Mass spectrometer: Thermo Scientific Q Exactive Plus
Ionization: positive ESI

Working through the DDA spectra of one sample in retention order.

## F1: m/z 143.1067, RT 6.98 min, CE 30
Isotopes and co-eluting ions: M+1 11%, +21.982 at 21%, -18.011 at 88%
minor, below 20%: m/z 67.0549 [C5H7+ (loss of C3H8O2)], 136.0649
major, above 20% of base peak: m/z 85.0650 [C5H9O+ (loss of C3H6O)], 98.0592, 122.0568, 69.0340 [C4H5O+ (loss of C4H10O)]
Call: Composition C8H15O2+; not identified further. (p = 0.96)

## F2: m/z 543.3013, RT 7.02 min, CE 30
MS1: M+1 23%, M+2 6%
minor, below 20%: m/z 177.1120 [C8H17O4+], 131.0701 [C6H11O3+], 147.0649 [C6H11O4+], 219.0138 [C7H7O8+], 191.0918 [C8H15O5+], 86.0964, 70.0657, 175.0965 [C8H15O4+], 201.0027 [C7H5O7+], 59.0497 [C3H7O+], 73.0288 [C3H5O2+], 103.0751 [C5H11O2+], 395.0600
major, above 20% of base peak: m/z 89.0598 [C4H9O2+], 103.0390 [C4H7O3+], 133.0859, 87.0441 [C4H7O2+]
Call: Composition C24H47O13+; not identified further. (p = 0.97).
Candidates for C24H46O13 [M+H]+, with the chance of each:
- 0.14 CC(C)(C)OC(=O)COCCOCCOCCOCCOCCOCCOCCOCCOCC(=O)O
- 0.86 not listed

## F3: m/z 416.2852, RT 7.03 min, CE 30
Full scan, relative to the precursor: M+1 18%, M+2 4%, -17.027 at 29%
minor, below 20%: m/z 87.0443 [C4H7O2+], 341.2182 [C15H33O8+ (loss of C3H9NO)], 117.0547 [C5H9O3+], 86.0965, 73.0290 [C3H5O2+], 103.0752 [C5H11O2+], 283.1747 [C12H27O7+], 131.0703 [C6H11O3+], 84.0809, 416.2857 [C18H42NO9+ (precursor)], 70.0658
major, above 20% of base peak: m/z 89.0598 [C4H9O2+], 133.0859, 399.2606 [C18H39O9+ (loss of NH3)], 177.1122 [C8H17O4+], 59.0497 [C3H7O+]
Call: Likely formula C18H38O9 ([M+NH4]+, ion C18H42NO9+). Likely class: Organooxygen compounds. (p = 0.95).
Candidates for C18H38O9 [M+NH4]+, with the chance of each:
- 0.13 CC(O)COC(C)COCCOCCOCCOCCOCCOCCO (in silico)
- 0.05 COCCOCCOCCOCCOCCOCCOCCOCCCO
- 0.05 COCCOCCOCCOCCOCCOCCOCCOCCOC
- 0.03 CC(CO)OCC(C)OCCOCCOCCOCCOCCOCCO (in silico)
- 0.74 not listed

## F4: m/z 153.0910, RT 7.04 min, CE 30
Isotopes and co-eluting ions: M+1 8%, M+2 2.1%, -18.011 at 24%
minor, below 20%: m/z 107.0855 [C8H11+ (loss of CH2O2)], 130.9822, 153.0912 [C9H13O2+ (precursor)], 135.1164, 97.0645 [C6H9O+ (loss of C3H4O)], 111.0440 [C6H7O2+ (loss of C3H6)], 83.0496 [C5H7O+ (loss of C4H6O)], 91.0541 [C7H7+ (loss of C2H6O2)], 144.1070, 83.0858 [C6H11+ (loss of C3H2O2)], 125.0955 [C8H13O+ (loss of CO)], 109.1015 [C8H13+ (loss of CO2)]
major, above 20% of base peak: m/z 111.0804 [C7H11O+ (loss of C2H2O)], 93.0698 [C7H9+ (loss of C2H4O2)]
Call: Composition C9H13O2+; not identified further. (p = 1.00)

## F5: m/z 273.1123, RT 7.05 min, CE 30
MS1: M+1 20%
minor, below 20%: m/z 195.0803 [C14H11O+ (loss of C2H6O3)], 137.0596 [C8H9O2+], 198.0671, 242.0909, 123.0441 [C7H7O2+], 167.0853 [C13H11+], 163.0748 [C10H11O2+], 182.0701, 86.0965, 119.0494, 95.0495 [C6H7O+], 185.0964 [C13H13O+ (loss of C3H4O3)], 91.0542 [C7H7+], 131.0486 [C9H7O+], 247.9742, 210.1516, 61.9016
major, above 20% of base peak: m/z 241.0858 [C15H13O3+ (loss of CH4O)], 213.0911 [C14H13O2+ (loss of C2H4O2)], 149.0596 [C9H9O2+], 273.1118 [C16H17O4+ (precursor)], 181.0647 [C13H9O+ (loss of C3H8O3)], 151.0754 [C9H11O2+], 153.0700 [C12H9+], 121.0651 [C8H9O+], 209.0598 [C14H9O2+ (loss of C2H8O2)]
Call: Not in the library, but it fragments like Rhapontigenin (COc1ccc(C=Cc2cc(O)cc(O)c2)cc1O) offset by +14.0157 = +CH2. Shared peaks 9, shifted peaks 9. That gives C16H16O4 ([M+H]+). Most simply one more CH2 (methylated form or homolog), position undetermined. The formula is firmer than the structure.

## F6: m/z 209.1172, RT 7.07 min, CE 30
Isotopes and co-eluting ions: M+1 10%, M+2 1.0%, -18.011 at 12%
minor, below 20%: m/z 105.0698 [C8H9+], 79.0545 [C6H7+], 153.0550 [C8H9O3+ (loss of C4H8)], 69.0704 [C5H9+], 107.0491 [C7H7O+], 125.0597 [C7H9O2+ (loss of C5H8O)], 120.0805, 149.0600 [C9H9O2+ (loss of C3H8O)], 119.0859 [C9H11+ (loss of C3H6O3)], 83.0493 [C5H7O+], 91.0542 [C7H7+], 185.9872, 135.1168 [C10H15+ (loss of C2H2O3)], 85.0284 [C4H5O2+], 132.0892, 59.0497 [C3H7O+], 167.0905, 167.9769, 89.0597, 70.0861, 95.0490 [C6H7O+], 67.0547 [C5H7+], 57.0340 [C3H5O+]
major, above 20% of base peak: m/z 131.0855 [C10H11+ (loss of C2H6O3)], 149.0960 [C10H13O+ (loss of C2H4O2)], 209.1170 [C12H17O3+ (precursor)], 167.0704 [C9H11O3+ (loss of C3H6)], 107.0855 [C8H11+], 191.1063 [C12H15O2+ (loss of H2O)], 145.1010 [C11H13+ (loss of CH2O2 + H2O)], 121.0647 [C8H9O+ (loss of C4H8O2)], 163.1116 [C11H15O+ (loss of CH2O2)], 93.0700 [C7H9+], 121.1012 [C9H13+ (loss of C3H4O3)], 71.0497 [C4H7O+], 121.0843
Call: Composition C12H17O3+; not identified further. May be an in-source fragment. (p = 1.00)

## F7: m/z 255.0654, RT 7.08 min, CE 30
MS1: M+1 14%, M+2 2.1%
minor, below 20%: m/z 199.0751 [C13H11O2+ (loss of C2O2)], 193.0493, 137.0232 [C7H5O3+], 227.0701 [C14H11O3+ (loss of CO)], 98.9840, 83.0857, 149.0238 [C8H5O3+], 97.1016, 97.0649
major, above 20% of base peak: m/z 255.0652 [C15H11O4+ (precursor)]
Call: Composition C15H11O4+; not identified further. Likely class: Isoflavonoids. (p = 1.00)

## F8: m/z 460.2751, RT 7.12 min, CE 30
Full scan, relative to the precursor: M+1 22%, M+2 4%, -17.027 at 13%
minor, below 20%: m/z 460.2752 [C19H42NO11+ (precursor)], 177.1120 [C8H17O4+], 205.1071 [C9H17O5+]
major, above 20% of base peak: m/z 73.0289 [C3H5O2+], 89.0598 [C4H9O2+], 133.0859, 443.2486 [C19H39O11+ (loss of NH3)], 415.2538 [C18H39O10+ (loss of CH3NO)]
Call: Likely formula C19H38O11 ([M+NH4]+, ion C19H42NO11+). Likely class: Carboxylic acids and derivatives. (p = 0.95).
Candidates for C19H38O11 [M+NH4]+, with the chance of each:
- 0.21 O=COCCOCCOCCOCCOCCOCCOCCOCCOCCO (in silico)
- 0.79 not listed

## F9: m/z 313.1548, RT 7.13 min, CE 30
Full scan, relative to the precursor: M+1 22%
minor, below 20%: m/z 313.1552 [C18H21N2O3+ (precursor)], 166.0862 [C9H12NO2+], 89.0598
major, above 20% of base peak: m/z 120.0808 [C8H10N+]
Call: Phe-Phe, NC(Cc1ccccc1)C(=O)NC(Cc1ccccc1)C(=O)O or a close isomer (C18H20N2O3, [M+H]+). Likely class: Carboxylic acids and derivatives. (p = 0.96).
Candidates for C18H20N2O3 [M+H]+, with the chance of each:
- 0.96 Phe-Phe, NC(Cc1ccccc1)C(=O)NC(Cc1ccccc1)C(=O)O
- 0.04 not listed

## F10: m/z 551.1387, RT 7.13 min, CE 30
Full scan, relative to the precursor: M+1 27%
minor, below 20%: m/z 551.1364 [C25H27O14+ (precursor)]
major, above 20% of base peak: m/z 181.0495 [C9H9O4+], 137.0597 [C8H9O2+], 179.0702 [C10H11O3+]
Call: Composition C25H27O14+; not identified further. (p = 0.97)

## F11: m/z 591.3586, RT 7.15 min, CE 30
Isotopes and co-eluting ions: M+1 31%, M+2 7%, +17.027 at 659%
minor, below 20%: m/z 177.1121 [C8H17O4+], 591.3586 [C26H55O14+ (precursor)], 147.0652, 575.2914, 221.1382 [C10H21O5+], 131.0701 [C6H11O3+], 557.2805, 191.0914
major, above 20% of base peak: m/z 89.0598 [C4H9O2+], 133.0859, 103.0389, 87.0441 [C4H7O2+]
Call: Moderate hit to HO-PEG13-OH, O(CCOCCOCCOCCOCCOCCO)CCOCCOCCOCCOCCOCCOCCO; C26H54O14 as [M+H]+. The formula is firmer than the structure.

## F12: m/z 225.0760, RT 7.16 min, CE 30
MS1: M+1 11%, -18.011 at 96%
minor, below 20%: m/z 192.0416 [C10H8O4+•], 91.0542 [C7H7+ benzyl/tropylium]
major, above 20% of base peak: m/z 207.0655 [C11H11O4+ (loss of H2O)], 175.0390 [C10H7O3+ (loss of CH6O2)], 119.0493 [C8H7O+], 147.0442 [C9H7O2+ coumaroyl acylium]
Call: [M+H]+ of Sinapic acid (C11H12O5); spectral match. COc1cc(C=CC(=O)O)cc(OC)c1O. Compound class: Cinnamic acids and derivatives.
